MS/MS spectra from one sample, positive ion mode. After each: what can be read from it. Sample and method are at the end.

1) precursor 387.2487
227.1756:2 337.2123:22[C18H29N2O4+ (loss of CH6O2)] 355.2228:30[C18H31N2O5+ (loss of CH4O)] 369.2383:100[C19H33N2O5+ (loss of H2O)]
What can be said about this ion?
Ion C19H35N2O6+, likely [M+H]+ of C19H34N2O6; structure open. Confidence 0.99. RT = 3183 s.
Ranked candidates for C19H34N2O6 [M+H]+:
COC(=O)CCCCC(=O)NCCCCCCNC(=O)CCCCC(=O)O (in silico) 0.14
none of these 0.86

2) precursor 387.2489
337.2123:20[C18H29N2O4+ (loss of CH6O2)] 355.2228:28[C18H31N2O5+ (loss of CH4O)] 369.2384:100[C19H33N2O5+ (loss of H2O)]
Best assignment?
Ion C19H35N2O6+, likely [M+H]+ of C19H34N2O6; structure open. Confidence 0.99. RT = 3222 s.
Ranked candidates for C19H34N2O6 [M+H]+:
COC(=O)CCCCC(=O)NCCCCCCNC(=O)CCCCC(=O)O (in silico) 0.14
none of these 0.86

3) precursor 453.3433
209.1649:33[C12H21N2O+] 210.1489:6[C12H20NO2+] 210.1683:4 226.1915:10[C12H24N3O+] 326.2802:3 336.2282:22[C18H30N3O3+] 337.2318:4 343.3066:2 417.3224:6[C24H41N4O2+ (loss of 2 H2O)] 435.3331:100[C24H43N4O3+ (loss of H2O)] 436.3365:42 444.8384:2 453.3438:7[C24H45N4O4+ (precursor)]
Identity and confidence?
Ion formula C24H45N4O4+; adduct and structure open. Likely class: Lactams. Confidence 1.00. RT = 3254 s

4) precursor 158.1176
72.0807:3 112.1120:2 113.0597:11[C6H9O2+ (loss of C2H7N)] 114.0914:39[C6H12NO+ (loss of C2H4O)] 140.1071:100[C8H14NO+ (loss of H2O)] 141.1388:2
What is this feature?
Ion C8H16NO2+, likely [M+H]+ of C8H15NO2; structure open. Confidence 0.89. RT = 3256 s

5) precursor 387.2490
227.1755:2 337.2123:19[C18H29N2O4+ (loss of CH6O2)] 355.2228:29[C18H31N2O5+ (loss of CH4O)] 369.2385:100[C19H33N2O5+ (loss of H2O)]
Best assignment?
Ion C19H35N2O6+, likely [M+H]+ of C19H34N2O6; structure open. Confidence 0.99. RT = 3280 s.
Ranked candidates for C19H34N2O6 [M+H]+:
COC(=O)CCCCC(=O)NCCCCCCNC(=O)CCCCC(=O)O (in silico) 0.14
none of these 0.86

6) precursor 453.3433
209.1649:33[C12H21N2O+] 210.1489:7[C12H20NO2+] 210.1683:4 226.1915:11[C12H24N3O+] 326.2804:3 336.2282:21[C18H30N3O3+] 337.2317:3 343.3065:2 417.3224:6[C24H41N4O2+ (loss of 2 H2O)] 435.3330:100[C24H43N4O3+ (loss of H2O)] 436.3363:41 444.8379:5 453.3436:8[C24H45N4O4+ (precursor)]
Which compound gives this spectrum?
Ion formula C24H45N4O4+; adduct and structure open. Likely class: Lactams. Confidence 1.00. RT = 3358 s

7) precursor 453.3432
209.1649:32[C12H21N2O+] 210.1489:7[C12H20NO2+] 210.1682:4 226.1914:9[C12H24N3O+] 326.2802:3 336.2282:21[C18H30N3O3+] 337.2318:4 343.3065:3 417.3225:5[C24H41N4O2+ (loss of 2 H2O)] 435.3330:100[C24H43N4O3+ (loss of H2O)] 436.3364:41 444.8377:3 453.3435:8[C24H45N4O4+ (precursor)]
Identity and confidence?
Ion formula C24H45N4O4+; adduct and structure open. Likely class: Lactams. Confidence 1.00. RT = 3393 s

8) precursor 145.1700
62.9415:2 72.0808:8[C4H10N+ (loss of C4H11N)] 74.0339:3 75.9839:2 77.9628:2 97.9430:2 100.1121:100[C6H14N+ (loss of C2H7N)] 103.9556:10 114.1129:2 117.0698:4 117.9952:8 123.1030:3 128.1434:92[C8H18N+ (loss of NH3)] 136.0054:3
What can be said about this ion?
Ion C8H21N2+, likely [M+H]+ of C8H20N2; structure open. Likely class: Organonitrogen compounds. Confidence 0.96. RT = 3413 s

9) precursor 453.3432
209.1649:31[C12H21N2O+] 210.1489:6[C12H20NO2+] 210.1682:2 226.1914:10[C12H24N3O+] 326.2802:2 336.2281:22[C18H30N3O3+] 337.2316:2 343.3065:2 417.3225:5[C24H41N4O2+ (loss of 2 H2O)] 435.3330:100[C24H43N4O3+ (loss of H2O)] 436.3365:25 453.3435:7[C24H45N4O4+ (precursor)]
Which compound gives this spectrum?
Ion formula C24H45N4O4+; adduct and structure open. Likely class: Lactams. Confidence 1.00. RT = 3464 s

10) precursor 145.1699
54.0826:2 70.9686:3 72.0804:3 91.0086:3 95.8740:3 100.1121:100[C6H14N+ (loss of C2H7N)] 103.9557:4 117.9354:3 117.9950:16 128.1434:85[C8H18N+ (loss of NH3)] 129.9530:3 136.0062:5 141.8941:3
Annotation?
Ion C8H21N2+, likely [M+H]+ of C8H20N2; structure open. Confidence 0.97. RT = 3484 s

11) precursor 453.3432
209.1649:32[C12H21N2O+] 210.1488:6[C12H20NO2+] 210.1682:2 226.1914:10[C12H24N3O+] 326.2802:3 336.2281:23[C18H30N3O3+] 337.2315:3 417.3224:5[C24H41N4O2+ (loss of 2 H2O)] 435.3330:100[C24H43N4O3+ (loss of H2O)] 436.3364:27 453.3437:8[C24H45N4O4+ (precursor)]
What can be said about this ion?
Ion formula C24H45N4O4+; adduct and structure open. Likely class: Lactams. Confidence 1.00. RT = 3505 s

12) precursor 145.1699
72.0808:5[C4H10N+ (loss of C4H11N)] 100.1121:100[C6H14N+ (loss of C2H7N)] 103.9558:5 116.9953:3 117.9950:11 128.1434:99[C8H18N+ (loss of NH3)]
What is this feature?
Ion C8H21N2+, likely [M+H]+ of C8H20N2; structure open. Likely class: Organonitrogen compounds. Confidence 0.98. RT = 3520 s

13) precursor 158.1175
113.0597:10[C6H9O2+ (loss of C2H7N)] 114.0914:42[C6H12NO+ (loss of C2H4O)] 140.1071:100[C8H14NO+ (loss of H2O)] 141.1387:3
Which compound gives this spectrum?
Ion C8H16NO2+, likely [M+H]+ of C8H15NO2; structure open. Confidence 0.89. RT = 3531 s

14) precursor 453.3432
209.1649:33[C12H21N2O+] 210.1489:7[C12H20NO2+] 210.1682:4 226.1915:10[C12H24N3O+] 326.2802:3 336.2281:22[C18H30N3O3+] 337.2313:4 343.3066:2 417.3224:5[C24H41N4O2+ (loss of 2 H2O)] 435.3330:100[C24H43N4O3+ (loss of H2O)] 436.3364:40 453.3438:8[C24H45N4O4+ (precursor)]
Annotation?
Ion formula C24H45N4O4+; adduct and structure open. Likely class: Lactams. Confidence 1.00. RT = 3539 s

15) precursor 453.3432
209.1649:31[C12H21N2O+] 210.1489:6[C12H20NO2+] 226.1914:10[C12H24N3O+] 326.2803:3 336.2281:21[C18H30N3O3+] 337.2316:2 417.3224:5[C24H41N4O2+ (loss of 2 H2O)] 435.3329:100[C24H43N4O3+ (loss of H2O)] 436.3364:24 453.3437:8[C24H45N4O4+ (precursor)]
What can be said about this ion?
Ion formula C24H45N4O4+; adduct and structure open. Likely class: Lactams. Confidence 1.00. RT = 3673 s

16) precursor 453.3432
209.1649:31[C12H21N2O+] 210.1489:7[C12H20NO2+] 210.1683:3 226.1915:10[C12H24N3O+] 326.2803:3 336.2281:21[C18H30N3O3+] 337.2315:3 343.3067:2 417.3225:5[C24H41N4O2+ (loss of 2 H2O)] 435.3330:100[C24H43N4O3+ (loss of H2O)] 436.3363:28 453.3438:7[C24H45N4O4+ (precursor)]
Annotation?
Ion formula C24H45N4O4+; adduct and structure open. Likely class: Lactams. Confidence 1.00. RT = 3709 s

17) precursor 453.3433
209.1649:35[C12H21N2O+] 210.1489:8[C12H20NO2+] 210.1682:3 226.1915:11[C12H24N3O+] 326.2803:3 336.2281:22[C18H30N3O3+] 337.2315:4 343.3069:2 417.3225:6[C24H41N4O2+ (loss of 2 H2O)] 435.3330:100[C24H43N4O3+ (loss of H2O)] 436.3365:40 453.3438:7[C24H45N4O4+ (precursor)]
What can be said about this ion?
Ion formula C24H45N4O4+; adduct and structure open. Likely class: Lactams. Confidence 1.00. RT = 3742 s

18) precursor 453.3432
209.1649:35[C12H21N2O+] 210.1488:7[C12H20NO2+] 210.1683:5 226.1915:11[C12H24N3O+] 326.2801:3 336.2282:24[C18H30N3O3+] 337.2316:6 343.3067:2 417.3225:5[C24H41N4O2+ (loss of 2 H2O)] 418.3264:2 435.3331:100[C24H43N4O3+ (loss of H2O)] 436.3365:72 453.3437:7[C24H45N4O4+ (precursor)]
Identity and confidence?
Ion formula C24H45N4O4+; adduct and structure open. Confidence 1.00. RT = 3778 s

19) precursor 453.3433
209.1649:36[C12H21N2O+] 210.1488:7[C12H20NO2+] 210.1682:6 226.1914:11[C12H24N3O+] 227.1950:2 326.2805:3 336.2281:23[C18H30N3O3+] 337.2315:7 343.3064:2 417.3223:6[C24H41N4O2+ (loss of 2 H2O)] 418.3258:2 435.3330:100[C24H43N4O3+ (loss of H2O)] 436.3363:82 453.3438:8[C24H45N4O4+ (precursor)]
What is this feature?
Ion formula C24H45N4O4+; adduct and structure open. Likely class: Lactams. Confidence 1.00. RT = 3813 s

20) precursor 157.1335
94.9656:2 112.0757:15[C6H10NO+ (loss of C2H7N)] 113.1074:12[C6H13N2+ (loss of C2H4O)] 120.0236:4 136.0054:2 139.1230:25[C8H15N2+ (loss of H2O)] 140.1070:100[C8H14NO+ (loss of NH3)] 157.1333:4[C8H17N2O+ (precursor)]
Best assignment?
Ion C8H17N2O+, likely [M+H]+ of C8H16N2O; structure open. Confidence 0.81. RT = 3904 s.
Ranked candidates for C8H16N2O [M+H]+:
1-(3-aminopropyl)piperidin-2-one, NCCCN1CCCCC1=O 0.05
N-(3-aminopropyl)-2-methylbut-2-enamide, CC=C(C)C(=O)NCCCN 0.04
N-(3-aminopropyl)cyclobutanecarboxamide, NCCCNC(=O)C1CCC1 0.03
none of these 0.88

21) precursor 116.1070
50.9470:7 60.9288:5 62.9976:5 90.9663:6 98.0964:100[C6H12N+ (loss of H2O)] 114.1183:6
What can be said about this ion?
Ion formula C6H14NO+; adduct and structure open. Confidence 1.00. RT = 4073 s

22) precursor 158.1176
72.0807:2 112.1121:2 113.0597:10[C6H9O2+ (loss of C2H7N)] 114.0914:39[C6H12NO+ (loss of C2H4O)] 116.9763:3 140.1070:100[C8H14NO+ (loss of H2O)] 141.1386:3
What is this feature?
Ion C8H16NO2+, likely [M+H]+ of C8H15NO2; structure open. Confidence 0.89. RT = 4217 s

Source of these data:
Source given for the study: environmental samples
Acquired on: LTQ Orbitrap Velos Pro
Study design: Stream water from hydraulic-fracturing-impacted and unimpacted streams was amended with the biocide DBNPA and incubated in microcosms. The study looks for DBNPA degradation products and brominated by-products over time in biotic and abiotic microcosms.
Material: stream water
Health: hydraulic fracturing unimpacted
Time: day 21
Microcosm type: biotic
Setting: West Elk stream
Treatment: DBNPA biocide
Dataset: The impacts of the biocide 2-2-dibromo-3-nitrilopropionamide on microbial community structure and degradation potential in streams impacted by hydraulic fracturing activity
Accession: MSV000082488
